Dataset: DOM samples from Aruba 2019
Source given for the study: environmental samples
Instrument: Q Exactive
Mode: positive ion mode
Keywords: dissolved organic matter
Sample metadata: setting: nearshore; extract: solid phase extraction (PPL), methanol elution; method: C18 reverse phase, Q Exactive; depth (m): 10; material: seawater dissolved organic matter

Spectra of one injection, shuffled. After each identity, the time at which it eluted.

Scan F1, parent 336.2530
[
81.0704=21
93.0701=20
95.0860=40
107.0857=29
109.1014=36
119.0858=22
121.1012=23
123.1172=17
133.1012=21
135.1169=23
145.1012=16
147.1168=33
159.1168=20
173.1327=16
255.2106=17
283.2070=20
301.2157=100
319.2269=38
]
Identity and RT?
Ion formula C20H34NO3+; adduct and structure open. (p = 1.00). RT 10.18 min.
Fragment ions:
  81.0704 C6H9+
  93.0701 C7H9+
  95.0860 C7H11+
  107.0857 C8H11+
  109.1014 C8H13+
  119.0858 C9H11+
  121.1012 C9H13+
  123.1172 C9H15+
  133.1012 C10H13+
  135.1169 C10H15+
  145.1012 C11H13+ loss of C9H21NO3
  147.1168 C11H15+ loss of C9H19NO3
  159.1168 C12H15+ loss of C8H19NO3
  173.1327 C13H17+ loss of C7H17NO3
  255.2106 C19H27+ loss of CH7NO3
  301.2157 C20H29O2+ loss of H2O + NH3
  319.2269 C20H31O3+ loss of NH3

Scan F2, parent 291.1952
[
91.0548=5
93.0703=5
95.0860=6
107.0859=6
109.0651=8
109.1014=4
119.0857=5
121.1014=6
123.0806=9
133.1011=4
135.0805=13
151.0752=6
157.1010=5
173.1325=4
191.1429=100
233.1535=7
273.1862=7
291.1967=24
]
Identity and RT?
Ion formula C18H27O3+; adduct and structure open. (p = 1.00). RT 9.90 min.
Fragment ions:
  91.0548 C7H7+
  93.0703 C7H9+ loss of C11H18O3
  95.0860 C7H11+ loss of C11H16O3
  107.0859 C8H11+ loss of C10H16O3
  109.0651 C7H9O+ loss of C11H18O2
  109.1014 C8H13+ loss of C10H14O3
  119.0857 C9H11+ loss of C9H16O3
  121.1014 C9H13+ loss of C9H14O3
  123.0806 C8H11O+ loss of C10H16O2
  133.1011 C10H13+ loss of C8H14O3
  135.0805 C9H11O+ loss of C9H16O2
  151.0752 C9H11O2+ loss of C9H16O
  157.1010 C12H13+ loss of C6H14O3
  173.1325 C13H17+ loss of C5H10O3
  191.1429 C13H19O+ loss of C5H8O2
  233.1535 C15H21O2+ loss of C3H6O
  291.1967 C18H27O3+ precursor

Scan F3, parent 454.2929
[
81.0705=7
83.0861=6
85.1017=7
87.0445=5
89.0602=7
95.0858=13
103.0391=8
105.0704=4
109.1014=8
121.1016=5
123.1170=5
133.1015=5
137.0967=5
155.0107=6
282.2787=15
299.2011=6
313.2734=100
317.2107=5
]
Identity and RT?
Lipid: LPE 16:0 (C21H44NO7P, [M+H]+). RT 10.18 min.
Fragment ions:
  81.0705 C6H9+
  83.0861 C6H11+
  85.1017 C6H13+
  87.0445 C4H7O2+
  89.0602 C4H9O2+
  95.0858 C7H11+
  103.0391 C4H7O3+
  105.0704 C8H9+
  109.1014 C8H13+
  121.1016 C9H13+
  123.1170 C9H15+
  133.1015 C10H13+
  137.0967 C9H13O+
  155.0107 C3H8O5P+
  282.2787 C18H36NO+ loss of C3H9O6P
  313.2734 C19H37O3+ loss of C2H8NO4P
  317.2107 C20H29O3+ loss of CH16NO4P

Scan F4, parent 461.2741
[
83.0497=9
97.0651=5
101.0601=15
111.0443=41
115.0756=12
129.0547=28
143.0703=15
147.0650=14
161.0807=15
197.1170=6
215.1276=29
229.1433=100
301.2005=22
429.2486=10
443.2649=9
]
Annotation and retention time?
C23H41O9+; most likely C23H40O9 as [M+H]+. No structure assigned. (p = 0.93). RT 9.81 min.
Fragment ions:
  83.0497 C5H7O+
  97.0651 C6H9O+
  101.0601 C5H9O2+
  111.0443 C6H7O2+
  115.0756 C6H11O2+
  129.0547 C6H9O3+
  143.0703 C7H11O3+
  147.0650 C6H11O4+
  161.0807 C7H13O4+
  197.1170 C11H17O3+
  215.1276 C11H19O4+
  229.1433 C12H21O4+
  301.2005 C16H29O5+ loss of C7H12O4
  429.2486 C22H37O8+ loss of CH4O
  443.2649 C23H39O8+ loss of H2O

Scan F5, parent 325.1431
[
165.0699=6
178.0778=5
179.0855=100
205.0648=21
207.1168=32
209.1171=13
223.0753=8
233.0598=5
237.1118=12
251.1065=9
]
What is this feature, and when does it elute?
Ion formula C20H21O4+; adduct and structure open. (p = 1.00). RT 10.27 min.
Fragment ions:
  165.0699 C13H9+ loss of C7H12O4
  179.0855 C14H11+ loss of C6H10O4
  205.0648 C15H9O+ loss of C5H12O3
  207.1168 C16H15+ loss of C4H6O4
  209.1171 C12H17O3+ loss of C8H4O
  223.0753 C15H11O2+ loss of C5H10O2
  237.1118 C13H17O4+ loss of C7H4
  251.1065 C17H15O2+ loss of C3H6O2

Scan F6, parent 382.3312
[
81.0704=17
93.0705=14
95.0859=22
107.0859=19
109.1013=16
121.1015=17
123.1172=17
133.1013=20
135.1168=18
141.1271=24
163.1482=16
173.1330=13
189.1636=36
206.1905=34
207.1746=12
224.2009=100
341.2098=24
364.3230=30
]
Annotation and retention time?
C23H44NO3+; most likely C23H43NO3 as [M+H]+. No structure assigned. (p = 0.84). RT 10.35 min.
Fragment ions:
  81.0704 C6H9+
  93.0705 C7H9+
  95.0859 C7H11+
  107.0859 C8H11+
  109.1013 C8H13+
  121.1015 C9H13+
  123.1172 C9H15+
  133.1013 C10H13+
  135.1168 C10H15+
  141.1271 C9H17O+
  163.1482 C12H19+
  173.1330 C13H17+
  189.1636 C14H21+ loss of C9H23NO3
  206.1905 C14H24N+ loss of C9H20O3
  207.1746 C14H23O+ loss of C9H21NO2
  224.2009 C14H26NO+ loss of C9H18O2

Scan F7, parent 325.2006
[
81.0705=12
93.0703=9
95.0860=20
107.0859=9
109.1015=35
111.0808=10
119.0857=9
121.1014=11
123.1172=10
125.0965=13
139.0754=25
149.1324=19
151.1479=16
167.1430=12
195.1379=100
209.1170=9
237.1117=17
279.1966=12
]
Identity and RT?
Ion formula C18H29O5+; adduct and structure open. (p = 0.99). RT 9.81 min.
Fragment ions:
  81.0705 C6H9+
  93.0703 C7H9+
  95.0860 C7H11+
  107.0859 C8H11+
  109.1015 C8H13+
  111.0808 C7H11O+
  119.0857 C9H11+
  121.1014 C9H13+
  123.1172 C9H15+
  125.0965 C8H13O+
  139.0754 C8H11O2+ loss of C10H18O3
  149.1324 C11H17+ loss of C7H12O5
  151.1479 C11H19+ loss of C7H10O5
  167.1430 C11H19O+ loss of C7H10O4
  195.1379 C12H19O2+ loss of C6H10O3
  209.1170 C12H17O3+ loss of C6H12O2
  237.1117 C13H17O4+ loss of C5H12O
  279.1966 C17H27O3+ loss of CH2O2

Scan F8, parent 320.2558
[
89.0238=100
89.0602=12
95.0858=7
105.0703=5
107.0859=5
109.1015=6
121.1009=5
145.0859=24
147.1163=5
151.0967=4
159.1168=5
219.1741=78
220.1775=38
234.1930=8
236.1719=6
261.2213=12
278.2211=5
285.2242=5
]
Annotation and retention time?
Ion formula C18H35NNaO2+; adduct and structure open. Class: Fatty Acyls. This ion alone may not settle the call. (p = 0.98). RT 10.74 min.
Fragment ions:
  95.0858 C7H11+
  105.0703 C8H9+
  107.0859 C8H11+
  109.1015 C8H13+
  121.1009 C9H13+ loss of C9H22NNaO2
  147.1163 C11H15+ loss of C7H20NNaO2
  159.1168 C12H15+ loss of C6H20NNaO2
  219.1741 C15H23O+ loss of C3H12NNaO
  261.2213 C18H29O+ loss of H6NNaO

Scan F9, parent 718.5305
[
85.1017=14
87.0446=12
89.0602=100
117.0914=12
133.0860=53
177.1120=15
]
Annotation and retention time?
C35H76NO13+; most likely C35H72O13 as [M+NH4]+. No structure assigned. Class: Organooxygen compounds. (p = 0.97). RT 10.52 min.
Fragment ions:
  85.1017 C6H13+
  87.0446 C4H7O2+
  89.0602 C4H9O2+
  117.0914 C6H13O2+
  133.0860 C6H13O3+
  177.1120 C8H17O4+
Candidates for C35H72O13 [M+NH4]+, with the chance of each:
  0.48 CCCCCCCCCCCOCCOCCOCCOCCOCCOCCOCCOCCOCCOCCOCCOCCO
  0.52 none of these

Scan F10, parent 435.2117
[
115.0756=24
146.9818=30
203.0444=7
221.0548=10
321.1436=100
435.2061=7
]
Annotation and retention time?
C18H37NaO8P+; most likely C18H37O8P as [M+Na]+. No structure assigned. Class: Organic phosphoric acids and derivatives. (p = 0.98). RT 10.16 min.
Fragment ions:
  115.0756 C6H11O2+
  146.9818 C2H5NaO4P+
  203.0444 C6H13NaO4P+
  221.0548 C6H15NaO5P+
  321.1436 C12H27NaO6P+ loss of C6H10O2
Candidates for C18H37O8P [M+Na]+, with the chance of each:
  0.11 bis(2-butoxyethyl) 2-(4-oxobutoxy)ethyl phosphate, CCCCOCCOP(=O)(OCCOCCCC)OCCOCCCC=O
  0.08 CCCCOCCOP(=O)(OCCOCCCC)OCCOC(=O)CCC (in silico)
  0.03 CCCCOCCOP(=O)(OCCOCCCC)OCCOC(=O)C(C)C (in silico)
  0.78 none of these

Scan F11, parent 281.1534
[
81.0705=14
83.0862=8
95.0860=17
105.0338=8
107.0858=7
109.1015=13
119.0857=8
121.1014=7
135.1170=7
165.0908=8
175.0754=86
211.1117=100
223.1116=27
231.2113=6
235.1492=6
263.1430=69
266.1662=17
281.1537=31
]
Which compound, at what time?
Ion formula C19H21O2+; adduct and structure open. (p = 0.99). RT 10.29 min.
Fragment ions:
  81.0705 C6H9+
  83.0862 C6H11+ loss of C13H10O2
  95.0860 C7H11+ loss of C12H10O2
  105.0338 C7H5O+ loss of C12H16O
  107.0858 C8H11+ loss of C11H10O2
  109.1015 C8H13+ loss of C11H8O2
  119.0857 C9H11+ loss of C10H10O2
  121.1014 C9H13+ loss of C10H8O2
  135.1170 C10H15+ loss of C9H6O2
  165.0908 C10H13O2+ loss of C9H8
  175.0754 C11H11O2+ loss of C8H10
  211.1117 C15H15O+ loss of C4H6O
  223.1116 C16H15O+ loss of C3H6O
  235.1492 C18H19+ loss of CH2O2
  263.1430 C19H19O+ loss of H2O
  281.1537 C19H21O2+ precursor

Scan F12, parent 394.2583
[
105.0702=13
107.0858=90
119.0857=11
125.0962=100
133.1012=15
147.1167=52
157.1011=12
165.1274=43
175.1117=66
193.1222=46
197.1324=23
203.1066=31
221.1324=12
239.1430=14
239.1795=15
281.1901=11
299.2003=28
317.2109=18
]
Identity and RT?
C22H36NO5+; most likely C22H32O5 as [M+NH4]+. No structure assigned. (p = 0.99). RT 9.80 min.
Fragment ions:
  105.0702 C8H9+
  107.0858 C8H11+
  119.0857 C9H11+
  125.0962 C8H13O+
  133.1012 C10H13+
  147.1167 C11H15+
  157.1011 C12H13+
  165.1274 C11H17O+
  175.1117 C12H15O+
  193.1222 C12H17O2+
  197.1324 C15H17+ loss of C7H19NO5
  203.1066 C13H15O2+ loss of C9H21NO3
  281.1901 C20H25O+ loss of C2H11NO4
  299.2003 C20H27O2+ loss of C2H9NO3
  317.2109 C20H29O3+ loss of C2H7NO2

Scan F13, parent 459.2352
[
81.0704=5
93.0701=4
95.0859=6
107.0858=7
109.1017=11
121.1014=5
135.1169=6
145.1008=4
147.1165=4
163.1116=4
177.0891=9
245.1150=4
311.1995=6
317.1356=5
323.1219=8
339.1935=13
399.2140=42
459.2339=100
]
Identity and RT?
C24H36NaO7+; most likely C24H36O7 as [M+Na]+. No structure assigned. (p = 0.94). RT 10.13 min.
Fragment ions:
  81.0704 C6H9+
  93.0701 C7H9+
  95.0859 C7H11+
  107.0858 C8H11+
  109.1017 C8H13+
  121.1014 C9H13+
  135.1169 C10H15+
  145.1008 C11H13+
  147.1165 C11H15+
  163.1116 C11H15O+
  177.0891 C9H14NaO2+
  245.1150 C13H18NaO3+
  311.1995 C19H28NaO2+ loss of C5H8O5
  317.1356 C16H22NaO5+ loss of C8H14O2
  339.1935 C20H28NaO3+ loss of C4H8O4
  399.2140 C22H32NaO5+ loss of C2H4O2
  459.2339 C24H36NaO7+ precursor

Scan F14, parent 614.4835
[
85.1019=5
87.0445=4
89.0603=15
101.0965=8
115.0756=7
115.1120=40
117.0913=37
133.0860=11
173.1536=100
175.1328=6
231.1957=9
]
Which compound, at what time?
C31H68NO10+; most likely C31H64O10 as [M+NH4]+. No structure assigned. Class: Organooxygen compounds. (p = 0.97). RT 10.73 min.
Fragment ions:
  85.1019 C6H13+
  87.0445 C4H7O2+
  89.0603 C4H9O2+
  101.0965 C6H13O+
  115.0756 C6H11O2+
  115.1120 C7H15O+
  117.0913 C6H13O2+
  133.0860 C6H13O3+
  173.1536 C10H21O2+
  175.1328 C9H19O3+
  231.1957 C13H27O3+
Candidates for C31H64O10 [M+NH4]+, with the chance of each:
  0.43 CCCCOCC(C)OCC(C)OCC(C)OCC(C)OCC(C)OCC(C)OCC(C)OCC(C)OCC(C)O
  0.14 CCCCOC(C)COC(C)COC(C)COC(C)COC(C)COC(C)COC(C)COC(C)COC(C)CO
  0.43 none of these

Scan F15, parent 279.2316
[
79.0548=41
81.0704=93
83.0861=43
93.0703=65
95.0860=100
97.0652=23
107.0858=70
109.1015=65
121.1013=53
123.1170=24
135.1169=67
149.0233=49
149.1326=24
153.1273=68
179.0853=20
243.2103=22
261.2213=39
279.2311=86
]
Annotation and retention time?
Ion formula C18H31O2+; adduct and structure open. Class: Fatty Acyls. (p = 1.00). RT 10.28 min.
Fragment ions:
  79.0548 C6H7+
  81.0704 C6H9+ loss of C12H22O2
  83.0861 C6H11+ loss of C12H20O2
  93.0703 C7H9+ loss of C11H22O2
  95.0860 C7H11+ loss of C11H20O2
  97.0652 C6H9O+ loss of C12H22O
  107.0858 C8H11+ loss of C10H20O2
  109.1015 C8H13+ loss of C10H18O2
  121.1013 C9H13+ loss of C9H18O2
  123.1170 C9H15+ loss of C9H16O2
  135.1169 C10H15+ loss of C8H16O2
  149.1326 C11H17+ loss of C7H14O2
  153.1273 C10H17O+ loss of C8H14O
  243.2103 C18H27+ loss of 2 H2O
  261.2213 C18H29O+ loss of H2O
  279.2311 C18H31O2+ precursor

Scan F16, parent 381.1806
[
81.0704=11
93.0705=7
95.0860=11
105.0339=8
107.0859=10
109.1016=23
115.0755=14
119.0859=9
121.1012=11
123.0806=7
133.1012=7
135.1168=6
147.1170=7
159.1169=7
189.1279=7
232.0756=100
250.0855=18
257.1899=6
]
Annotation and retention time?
C22H25N2O4+; most likely C22H21NO4 as [M+NH4]+. No structure assigned. Class: Benzene and substituted derivatives. (p = 0.97). RT 9.80 min.
Fragment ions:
  81.0704 C6H9+
  93.0705 C7H9+
  95.0860 C7H11+
  105.0339 C7H5O+
  107.0859 C8H11+
  109.1016 C8H13+
  115.0755 C6H11O2+
  119.0859 C9H11+
  121.1012 C9H13+
  123.0806 C8H11O+
  133.1012 C10H13+
  135.1168 C10H15+
  147.1170 C11H15+
  159.1169 C12H15+
  189.1279 C13H17O+ loss of C9H8N2O3
  232.0756 C16H10NO+ loss of C6H15NO3
  250.0855 C16H12NO2+ loss of C6H13NO2
Candidates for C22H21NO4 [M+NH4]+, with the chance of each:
  0.13 CCC(COC(=O)C(C#N)=C(c1ccccc1)c1ccccc1)CC(=O)O
  0.06 4-acetyloxybutyl 2-cyano-3,3-diphenylprop-2-enoate, CC(=O)OCCCCOC(=O)C(C#N)=C(c1ccccc1)c1ccccc1
  0.81 none of these

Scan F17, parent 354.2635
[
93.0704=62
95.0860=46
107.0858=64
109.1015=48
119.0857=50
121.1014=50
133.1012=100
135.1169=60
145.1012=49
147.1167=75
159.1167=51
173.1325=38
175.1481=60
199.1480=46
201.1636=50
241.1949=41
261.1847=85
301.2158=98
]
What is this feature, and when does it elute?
C20H36NO4+; most likely C20H32O4 as [M+NH4]+. No structure assigned. (p = 0.99). RT 9.89 min.
Fragment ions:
  93.0704 C7H9+
  95.0860 C7H11+
  107.0858 C8H11+
  109.1015 C8H13+
  119.0857 C9H11+
  121.1014 C9H13+
  133.1012 C10H13+
  135.1169 C10H15+
  145.1012 C11H13+
  147.1167 C11H15+
  159.1167 C12H15+ loss of C8H21NO4
  173.1325 C13H17+ loss of C7H19NO4
  175.1481 C13H19+ loss of C7H17NO4
  241.1949 C18H25+ loss of C2H11NO4
  261.1847 C17H25O2+ loss of C3H11NO2
  301.2158 C20H29O2+ loss of 2 H2O + NH3

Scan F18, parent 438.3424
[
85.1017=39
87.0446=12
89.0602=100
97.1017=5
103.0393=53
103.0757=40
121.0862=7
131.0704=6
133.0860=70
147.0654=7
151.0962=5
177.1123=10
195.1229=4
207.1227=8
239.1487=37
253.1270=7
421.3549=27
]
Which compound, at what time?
C22H48NO7+; most likely C22H44O7 as [M+NH4]+. No structure assigned. (p = 0.93). RT 10.80 min.
Fragment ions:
  85.1017 C6H13+
  87.0446 C4H7O2+
  89.0602 C4H9O2+
  97.1017 C7H13+
  103.0393 C4H7O3+
  103.0757 C5H11O2+
  121.0862 C5H13O3+
  131.0704 C6H11O3+
  133.0860 C6H13O3+
  147.0654 C6H11O4+
  151.0962 C6H15O4+
  177.1123 C8H17O4+
  195.1229 C8H19O5+
  207.1227 C9H19O5+
  239.1487 C10H23O6+ loss of C12H25NO
Candidates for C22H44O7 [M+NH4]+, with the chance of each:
  0.30 3,6,9,12,15-Pentaoxaheptacosanoicacid, CCCCCCCCCCCCOCCOCCOCCOCCOCC(=O)O
  0.03 CCCCCCCCCCCCOC(=O)COCCOCCOCCOCCO (in silico)
  0.67 none of these

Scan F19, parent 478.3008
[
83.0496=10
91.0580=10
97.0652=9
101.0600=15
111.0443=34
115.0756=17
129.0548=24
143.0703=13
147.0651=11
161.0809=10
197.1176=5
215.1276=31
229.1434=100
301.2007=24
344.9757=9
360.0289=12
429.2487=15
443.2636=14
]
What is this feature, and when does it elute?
C23H44NO9+; most likely C23H40O9 as [M+NH4]+. No structure assigned. (p = 0.96). RT 9.83 min.
Fragment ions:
  83.0496 C5H7O+
  97.0652 C6H9O+
  101.0600 C5H9O2+
  111.0443 C6H7O2+
  115.0756 C6H11O2+
  129.0548 C6H9O3+
  143.0703 C7H11O3+
  147.0651 C6H11O4+
  161.0809 C7H13O4+
  197.1176 C11H17O3+
  215.1276 C11H19O4+
  229.1434 C12H21O4+
  301.2007 C16H29O5+ loss of C7H15NO4
  429.2487 C22H37O8+ loss of CH7NO
  443.2636 C23H39O8+ loss of H2O + NH3

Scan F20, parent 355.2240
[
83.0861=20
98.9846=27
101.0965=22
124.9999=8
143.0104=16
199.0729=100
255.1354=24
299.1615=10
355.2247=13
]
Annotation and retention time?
C16H36O6P+; most likely C16H35O6P as [M+H]+. No structure assigned. Class: Organic phosphoric acids and derivatives. (p = 0.98). RT 10.33 min.
Fragment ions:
  83.0861 C6H11+
  98.9846 H4O4P+
  101.0965 C6H13O+
  124.9999 C2H6O4P+
  143.0104 C2H8O5P+
  199.0729 C6H16O5P+ loss of C10H20O
  255.1354 C10H24O5P+ loss of C6H12O
  299.1615 C12H28O6P+ loss of C4H8
  355.2247 C16H36O6P+ precursor
Candidates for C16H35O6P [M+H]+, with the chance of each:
  0.22 CCCCOCCOP(=O)(OCCCC)OCCOCCCC (in silico)
  0.78 none of these

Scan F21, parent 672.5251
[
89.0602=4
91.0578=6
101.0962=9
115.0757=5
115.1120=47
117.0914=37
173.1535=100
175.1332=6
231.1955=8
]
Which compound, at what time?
C34H74NO11+; most likely C34H70O11 as [M+NH4]+. No structure assigned. Class: Organooxygen compounds. (p = 0.95). RT 10.90 min.
Fragment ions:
  89.0602 C4H9O2+
  101.0962 C6H13O+
  115.0757 C6H11O2+
  115.1120 C7H15O+
  117.0914 C6H13O2+
  173.1535 C10H21O2+
  175.1332 C9H19O3+
  231.1955 C13H27O3+
Candidates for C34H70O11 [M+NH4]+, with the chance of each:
  0.15 CCCCOC(C)COC(C)COC(C)COC(C)COC(C)COC(C)COC(C)COC(C)COC(C)COC(C)CO
  0.12 CCCCOCC(C)OCC(C)OCC(C)OCC(C)OCC(C)OCC(C)OCC(C)OCC(C)OCC(C)OCC(C)O (in silico)
  0.73 none of these

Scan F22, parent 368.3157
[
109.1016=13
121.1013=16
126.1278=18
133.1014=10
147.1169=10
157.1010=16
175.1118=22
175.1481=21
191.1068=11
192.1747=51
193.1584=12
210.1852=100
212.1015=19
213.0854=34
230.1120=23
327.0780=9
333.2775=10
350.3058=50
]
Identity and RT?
C22H42NO3+; most likely C22H41NO3 as [M+H]+. No structure assigned. (p = 0.72). RT 10.19 min.
Fragment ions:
  109.1016 C8H13+
  121.1013 C9H13+
  126.1278 C8H16N+
  133.1014 C10H13+
  147.1169 C11H15+
  157.1010 C12H13+
  175.1118 C12H15O+ loss of C10H27NO2
  175.1481 C13H19+ loss of C9H23NO3
  191.1068 C12H15O2+ loss of C10H27NO
  192.1747 C13H22N+ loss of C9H20O3
  193.1584 C13H21O+ loss of C9H21NO2
  210.1852 C13H24NO+ loss of C9H18O2
  350.3058 C22H40NO2+ loss of H2O

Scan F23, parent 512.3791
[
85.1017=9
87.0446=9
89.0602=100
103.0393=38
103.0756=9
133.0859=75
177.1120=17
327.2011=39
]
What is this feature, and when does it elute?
C25H54NO9+; most likely C25H50O9 as [M+NH4]+. No structure assigned. (p = 0.96). RT 10.55 min.
Fragment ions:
  85.1017 C6H13+
  87.0446 C4H7O2+
  89.0602 C4H9O2+
  103.0393 C4H7O3+
  103.0756 C5H11O2+
  133.0859 C6H13O3+
  177.1120 C8H17O4+
  327.2011 C14H31O8+ loss of C11H23NO
Candidates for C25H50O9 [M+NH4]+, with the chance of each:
  0.43 CCCCCCCCCCCOCCOCCOCCOCCOCCOCCOCC(=O)O
  0.57 none of these

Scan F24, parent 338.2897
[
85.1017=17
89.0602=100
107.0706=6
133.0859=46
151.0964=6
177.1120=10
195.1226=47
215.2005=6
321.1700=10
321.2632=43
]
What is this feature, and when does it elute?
C17H40NO5+; most likely C17H36O5 as [M+NH4]+. No structure assigned. Class: Organooxygen compounds. (p = 1.00). RT 10.01 min.
Fragment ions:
  85.1017 C6H13+
  107.0706 C4H11O3+
  151.0964 C6H15O4+ loss of C11H25NO
  195.1226 C8H19O5+ loss of C9H21N
  321.2632 C17H37O5+ loss of NH3
Candidates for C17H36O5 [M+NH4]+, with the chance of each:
  0.34 2-[2-[2-(2-nonoxyethoxy)ethoxy]ethoxy]ethanol, CCCCCCCCCOCCOCCOCCOCCO
  0.06 2-[2-[2-[2-(7-methyloctoxy)ethoxy]ethoxy]ethoxy]ethanol, CC(C)CCCCCCOCCOCCOCCOCCO
  0.60 none of these

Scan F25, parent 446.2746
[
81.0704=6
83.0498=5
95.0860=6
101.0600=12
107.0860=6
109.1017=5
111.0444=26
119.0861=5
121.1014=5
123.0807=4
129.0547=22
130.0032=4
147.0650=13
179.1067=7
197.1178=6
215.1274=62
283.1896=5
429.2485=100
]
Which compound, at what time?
Ion formula C22H40NO8+; adduct and structure open. (p = 1.00). RT 10.27 min.
Fragment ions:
  81.0704 C6H9+
  83.0498 C5H7O+
  95.0860 C7H11+
  101.0600 C5H9O2+
  107.0860 C8H11+
  109.1017 C8H13+
  111.0444 C6H7O2+
  119.0861 C9H11+
  121.1014 C9H13+
  123.0807 C8H11O+
  129.0547 C6H9O3+
  147.0650 C6H11O4+
  179.1067 C11H15O2+
  197.1178 C11H17O3+
  215.1274 C11H19O4+
  429.2485 C22H37O8+ loss of NH3

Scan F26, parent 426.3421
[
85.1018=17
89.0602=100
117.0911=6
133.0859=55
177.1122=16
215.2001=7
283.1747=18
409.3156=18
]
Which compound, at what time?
C21H48NO7+; most likely C21H44O7 as [M+NH4]+. No structure assigned. Class: Organooxygen compounds. (p = 0.99). RT 10.02 min.
Fragment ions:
  85.1018 C6H13+
  89.0602 C4H9O2+
  117.0911 C6H13O2+
  133.0859 C6H13O3+
  177.1122 C8H17O4+
  215.2001 C13H27O2+
  283.1747 C12H27O7+ loss of C9H21N
  409.3156 C21H45O7+ loss of NH3
Candidates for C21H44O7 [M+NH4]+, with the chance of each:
  0.49 CCCCCCCCCOCCOCCOCCOCCOCCOCCO
  0.51 none of these
